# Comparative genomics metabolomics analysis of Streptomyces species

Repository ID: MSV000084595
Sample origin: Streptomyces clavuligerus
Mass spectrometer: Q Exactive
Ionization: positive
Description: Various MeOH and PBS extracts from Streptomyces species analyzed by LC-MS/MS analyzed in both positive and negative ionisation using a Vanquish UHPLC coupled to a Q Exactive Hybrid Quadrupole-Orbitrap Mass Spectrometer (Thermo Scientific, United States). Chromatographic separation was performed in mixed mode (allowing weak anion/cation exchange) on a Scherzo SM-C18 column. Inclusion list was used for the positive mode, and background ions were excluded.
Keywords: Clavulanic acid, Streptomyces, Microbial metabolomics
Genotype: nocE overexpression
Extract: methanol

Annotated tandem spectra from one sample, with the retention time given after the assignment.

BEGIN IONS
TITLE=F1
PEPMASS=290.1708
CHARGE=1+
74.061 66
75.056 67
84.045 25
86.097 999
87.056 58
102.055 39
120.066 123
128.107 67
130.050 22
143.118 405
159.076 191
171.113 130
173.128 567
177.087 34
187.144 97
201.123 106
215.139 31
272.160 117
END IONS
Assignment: Fragment formulas: 173.128 C8H17N2O2+, 159.076 C6H11N2O3+, 143.118 C7H15N2O+, 86.097 C5H12N+. Composition C12H24N3O5+; not identified further. Class: Carboxylic acids and derivatives. (p = 1.00). Retention 3.1 min.

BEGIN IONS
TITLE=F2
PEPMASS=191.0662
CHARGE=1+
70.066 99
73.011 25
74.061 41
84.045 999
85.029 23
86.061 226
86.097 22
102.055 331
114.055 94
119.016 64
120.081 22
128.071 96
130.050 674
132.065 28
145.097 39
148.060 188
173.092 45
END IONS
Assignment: Likely formula C6H10N2O5 ([M+H]+, ion C6H11N2O5+). (p = 1.00). Retention 2.3 min.
Candidates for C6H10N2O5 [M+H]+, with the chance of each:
- 0.44 N-carbamyl-glutamine, NC(=O)NC(CCC(=O)O)C(=O)O
- 0.04 2-amino-5-carbamoyloxy-5-oxopentanoic acid, NC(=O)OC(=O)CCC(N)C(=O)O
- 0.52 something else

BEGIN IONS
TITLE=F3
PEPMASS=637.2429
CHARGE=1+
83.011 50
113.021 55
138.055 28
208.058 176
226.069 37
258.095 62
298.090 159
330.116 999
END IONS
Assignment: Fragment formulas: 330.116 C12H21NNaO8+, 208.058 C8H11NNaO4+. Composition C24H42N2NaO16+; not identified further. (p = 0.96). Retention 3.0 min.

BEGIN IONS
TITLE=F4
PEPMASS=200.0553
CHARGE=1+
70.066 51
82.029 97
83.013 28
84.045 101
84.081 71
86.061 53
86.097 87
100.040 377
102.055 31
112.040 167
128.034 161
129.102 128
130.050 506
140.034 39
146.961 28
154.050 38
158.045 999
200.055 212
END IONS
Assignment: Composition C8H10NO5+; not identified further. (p = 1.00). Retention 3.1 min.
Candidates, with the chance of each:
- 0.13 Clavulanic acid, O=C(O)C1C(=CCO)OC2CC(=O)N21 as [M+H]+
- 0.11 2-(2-oxopropanoylamino)pentanedioic acid, CC(=O)C(=O)NC(CCC(=O)O)C(=O)O as [M+H-H2O]+
- 0.04 CC(=O)NC1=CC(C(O)C=O)OC1=O as [M+H]+
- 0.72 something else

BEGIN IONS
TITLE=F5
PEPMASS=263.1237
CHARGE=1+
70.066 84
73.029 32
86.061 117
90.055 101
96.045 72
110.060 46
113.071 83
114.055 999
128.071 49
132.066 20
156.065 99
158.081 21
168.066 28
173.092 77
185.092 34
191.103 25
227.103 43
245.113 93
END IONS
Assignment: Composition C10H19N2O6+; not identified further. Class: Carboxylic acids and derivatives. (p = 1.00). Retention 3.0 min.

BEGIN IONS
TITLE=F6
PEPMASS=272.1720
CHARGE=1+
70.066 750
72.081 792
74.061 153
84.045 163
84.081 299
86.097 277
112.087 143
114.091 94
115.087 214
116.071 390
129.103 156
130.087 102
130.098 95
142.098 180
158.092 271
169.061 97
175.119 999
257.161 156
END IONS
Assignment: Likely formula C11H21N5O3 ([M+H]+, ion C11H22N5O3+). (p = 0.94). Retention 2.3 min.

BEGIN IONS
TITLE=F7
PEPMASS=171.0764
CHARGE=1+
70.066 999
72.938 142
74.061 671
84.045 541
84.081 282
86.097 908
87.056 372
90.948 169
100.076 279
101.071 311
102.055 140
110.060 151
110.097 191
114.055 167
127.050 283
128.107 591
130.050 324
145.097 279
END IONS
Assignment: Assigned ions: 87.056 C3H7N2O+, 84.045 C4H6NO+, 74.061 C3H8NO+, 70.066 C4H8N+. Composition C7H11N2O3+; not identified further. (p = 0.99). Retention 2.5 min.

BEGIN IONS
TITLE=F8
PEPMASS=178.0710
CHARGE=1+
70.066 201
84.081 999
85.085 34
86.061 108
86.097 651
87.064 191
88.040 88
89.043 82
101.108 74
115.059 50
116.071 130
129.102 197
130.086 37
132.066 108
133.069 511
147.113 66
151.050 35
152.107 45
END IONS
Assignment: Likely formula C6H11NO5 ([M+H]+, ion C6H12NO5+). (p = 0.94). Retention 3.0 min.

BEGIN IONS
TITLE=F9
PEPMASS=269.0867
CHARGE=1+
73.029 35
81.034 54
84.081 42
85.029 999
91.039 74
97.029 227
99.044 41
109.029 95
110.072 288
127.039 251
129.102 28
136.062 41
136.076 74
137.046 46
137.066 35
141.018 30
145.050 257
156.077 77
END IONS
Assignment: Likely formula C9H16O9 ([M+H]+, ion C9H17O9+). (p = 0.99). Retention 2.0 min.

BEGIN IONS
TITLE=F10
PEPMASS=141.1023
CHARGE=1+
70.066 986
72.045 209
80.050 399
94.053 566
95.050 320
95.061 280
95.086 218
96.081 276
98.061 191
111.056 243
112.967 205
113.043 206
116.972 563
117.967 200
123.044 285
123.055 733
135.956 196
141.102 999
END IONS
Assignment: Composition C7H13N2O+; not identified further. (p = 0.94). Retention 2.2 min.

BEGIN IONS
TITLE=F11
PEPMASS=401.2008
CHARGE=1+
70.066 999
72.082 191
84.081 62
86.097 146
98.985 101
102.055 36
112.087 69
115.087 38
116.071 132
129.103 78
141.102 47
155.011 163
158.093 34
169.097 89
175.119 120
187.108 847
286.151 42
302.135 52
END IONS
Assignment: Likely formula C17H28N4O7 ([M+H]+, ion C17H29N4O7+). Class: Polypeptides. (p = 0.93). Retention 2.9 min.
Candidates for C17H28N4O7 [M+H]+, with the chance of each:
- 0.16 CC(NC(=O)C1CCCN1C(=O)C(CC(=O)O)NC(=O)C(N)C(C)C)C(=O)O (in silico)
- 0.84 something else

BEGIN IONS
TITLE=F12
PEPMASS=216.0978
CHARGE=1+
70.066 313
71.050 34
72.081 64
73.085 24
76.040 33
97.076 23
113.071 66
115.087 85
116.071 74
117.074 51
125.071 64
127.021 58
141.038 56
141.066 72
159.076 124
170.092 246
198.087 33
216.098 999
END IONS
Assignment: Likely formula C8H13N3O4 ([M+H]+, ion C8H14N3O4+). (p = 0.76). Retention 2.6 min.

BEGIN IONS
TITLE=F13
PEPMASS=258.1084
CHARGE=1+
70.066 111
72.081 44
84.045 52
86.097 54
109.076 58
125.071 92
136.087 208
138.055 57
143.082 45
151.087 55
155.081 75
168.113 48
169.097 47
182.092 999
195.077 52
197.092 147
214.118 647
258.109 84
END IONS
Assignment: Fragments: 214.118 C9H16N3O3+, 197.092 C9H13N2O3+, 182.092 C8H12N3O2+, 136.087 C7H10N3+, 125.071 C6H9N2O+, 70.066 C4H8N+. Likely formula C10H15N3O5 ([M+H]+, ion C10H16N3O5+). (p = 0.72). Retention 2.8 min.

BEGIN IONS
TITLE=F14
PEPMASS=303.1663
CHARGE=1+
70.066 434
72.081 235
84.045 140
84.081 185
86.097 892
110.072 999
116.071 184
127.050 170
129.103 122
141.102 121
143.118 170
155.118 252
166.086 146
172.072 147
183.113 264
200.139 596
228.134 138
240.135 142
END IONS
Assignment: Likely formula C12H22N4O5 ([M+H]+, ion C12H23N4O5+). (p = 0.95). Retention 2.8 min.

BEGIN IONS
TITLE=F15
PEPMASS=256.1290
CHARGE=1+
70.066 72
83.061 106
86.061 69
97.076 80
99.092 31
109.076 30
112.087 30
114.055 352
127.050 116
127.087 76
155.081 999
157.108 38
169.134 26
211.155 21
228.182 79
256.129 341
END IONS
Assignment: Composition C11H18N3O4+; not identified further. (p = 0.96). Retention 2.2 min.

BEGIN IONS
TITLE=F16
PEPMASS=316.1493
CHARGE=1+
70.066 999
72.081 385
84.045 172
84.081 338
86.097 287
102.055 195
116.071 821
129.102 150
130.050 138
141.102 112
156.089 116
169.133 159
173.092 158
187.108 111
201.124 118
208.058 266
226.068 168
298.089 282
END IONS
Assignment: Assigned ions: 116.071 C5H10NO2+, 84.081 C5H10N+, 72.081 C4H10N+, 70.066 C4H8N+. Likely formula C13H21N3O6 ([M+H]+, ion C13H22N3O6+). (p = 0.97). Retention 2.2 min.

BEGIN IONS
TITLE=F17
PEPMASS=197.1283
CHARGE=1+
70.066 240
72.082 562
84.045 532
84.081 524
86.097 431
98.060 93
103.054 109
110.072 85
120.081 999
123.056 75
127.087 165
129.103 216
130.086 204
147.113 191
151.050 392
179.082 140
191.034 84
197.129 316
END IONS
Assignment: Composition C10H17N2O2+; not identified further. (p = 0.99). Retention 3.0 min.

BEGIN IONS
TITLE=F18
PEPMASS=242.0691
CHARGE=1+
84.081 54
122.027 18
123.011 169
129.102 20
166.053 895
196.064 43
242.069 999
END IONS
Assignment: Peaks explained: 166.053 C5H12NO3S+, 123.011 C3H7O3S+, 84.081 C5H10N+. Likely formula C7H15NO6S ([M+H]+, ion C7H16NO6S+). (p = 0.93). Retention 2.2 min.

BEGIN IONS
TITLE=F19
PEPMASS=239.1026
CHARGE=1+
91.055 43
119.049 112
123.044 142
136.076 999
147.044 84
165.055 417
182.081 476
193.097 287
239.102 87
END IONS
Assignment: [M+H]+, C11H14N2O4, NCC(O)=NC(Cc1ccc(O)cc1)C(=O)O, Gly-Tyr [level 2]. Retention 2.7 min.

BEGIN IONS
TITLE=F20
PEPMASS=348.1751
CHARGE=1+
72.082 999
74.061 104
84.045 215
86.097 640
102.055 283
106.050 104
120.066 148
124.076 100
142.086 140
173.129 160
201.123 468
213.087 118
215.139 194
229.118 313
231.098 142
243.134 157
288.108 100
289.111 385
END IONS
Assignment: Likely formula C14H25N3O7 ([M+H]+, ion C14H26N3O7+). (p = 0.96). Retention 2.0 min.

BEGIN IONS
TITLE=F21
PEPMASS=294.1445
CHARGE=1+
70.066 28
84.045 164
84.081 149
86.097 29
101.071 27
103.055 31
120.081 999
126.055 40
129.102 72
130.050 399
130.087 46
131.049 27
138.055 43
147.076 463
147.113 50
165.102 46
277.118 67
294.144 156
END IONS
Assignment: Phe-Gln, C14H19N3O4, [M+H]+, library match (level 2). SMILES NC(=O)CCC(NC(=O)C(N)Cc1ccccc1)C(=O)O. Retention 2.8 min.

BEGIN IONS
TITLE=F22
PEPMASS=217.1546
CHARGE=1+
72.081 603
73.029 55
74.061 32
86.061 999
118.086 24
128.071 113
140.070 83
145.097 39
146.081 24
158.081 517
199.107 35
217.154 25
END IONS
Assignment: Main product ions: 158.081 C7H12NO3+, 140.070 C7H10NO2+, 128.071 C6H10NO2+, 86.061 C4H8NO+, 73.029 C3H5O2+, 72.081 C4H10N+. Likely formula C10H20N2O3 ([M+H]+, ion C10H21N2O3+). (p = 0.97). Retention 2.3 min.

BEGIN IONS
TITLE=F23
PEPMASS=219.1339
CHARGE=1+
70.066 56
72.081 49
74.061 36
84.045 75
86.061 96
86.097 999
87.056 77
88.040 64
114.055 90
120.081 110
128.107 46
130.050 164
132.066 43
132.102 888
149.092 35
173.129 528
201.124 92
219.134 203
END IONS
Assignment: Fragments: 201.124 C9H17N2O3+, 173.129 C8H17N2O2+, 132.102 C6H14NO2+, 87.056 C3H7N2O+, 86.097 C5H12N+. Formula C9H18N2O4, ion [M+H]+. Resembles Serylleucine (CC(C)CC(NC(=O)C(N)CO)C(=O)O) but not peak for peak; possibly an isomer. Retention 2.8 min.

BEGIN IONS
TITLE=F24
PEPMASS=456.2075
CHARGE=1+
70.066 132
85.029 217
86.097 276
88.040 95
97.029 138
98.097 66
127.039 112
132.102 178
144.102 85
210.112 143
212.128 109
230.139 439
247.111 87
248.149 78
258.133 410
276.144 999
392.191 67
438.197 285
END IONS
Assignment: Composition C18H34NO12+; not identified further. (p = 1.00). Retention 2.3 min.

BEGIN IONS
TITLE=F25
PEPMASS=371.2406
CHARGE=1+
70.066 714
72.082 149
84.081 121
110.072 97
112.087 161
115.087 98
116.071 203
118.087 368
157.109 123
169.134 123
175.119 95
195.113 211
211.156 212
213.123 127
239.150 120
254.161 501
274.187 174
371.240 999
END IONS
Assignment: Likely formula C16H30N6O4 ([M+H]+, ion C16H31N6O4+). Class: Carboxylic acids and derivatives. (p = 0.98). Retention 2.7 min.
Candidates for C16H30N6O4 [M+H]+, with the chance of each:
- 0.55 Arg-Val-Pro, CC(C)C(NC(=O)C(N)CCCN=C(N)N)C(=O)N1CCCC1C(=O)O
- 0.45 something else

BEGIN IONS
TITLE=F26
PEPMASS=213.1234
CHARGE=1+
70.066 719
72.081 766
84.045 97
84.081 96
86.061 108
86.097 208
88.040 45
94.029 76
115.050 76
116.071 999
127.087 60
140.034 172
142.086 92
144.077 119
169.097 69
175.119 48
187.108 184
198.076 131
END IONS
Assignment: Composition C10H17N2O3+; not identified further. (p = 0.98). Retention 2.2 min.

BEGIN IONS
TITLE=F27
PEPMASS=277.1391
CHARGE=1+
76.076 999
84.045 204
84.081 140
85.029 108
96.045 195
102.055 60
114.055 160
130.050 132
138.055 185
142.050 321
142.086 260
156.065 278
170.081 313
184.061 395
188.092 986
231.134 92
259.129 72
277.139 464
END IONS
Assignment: Likely formula C11H20N2O6 ([M+H]+, ion C11H21N2O6+). (p = 0.97). Retention 2.0 min.

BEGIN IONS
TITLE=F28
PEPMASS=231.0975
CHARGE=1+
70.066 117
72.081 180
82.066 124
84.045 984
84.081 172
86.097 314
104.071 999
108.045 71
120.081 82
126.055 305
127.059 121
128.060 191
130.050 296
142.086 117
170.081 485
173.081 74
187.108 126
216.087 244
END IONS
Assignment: Fragments: 170.081 C8H12NO3+, 104.071 C4H10NO2+, 84.045 C4H6NO+. Composition C9H15N2O5+; not identified further. (p = 0.97). Retention 2.3 min.
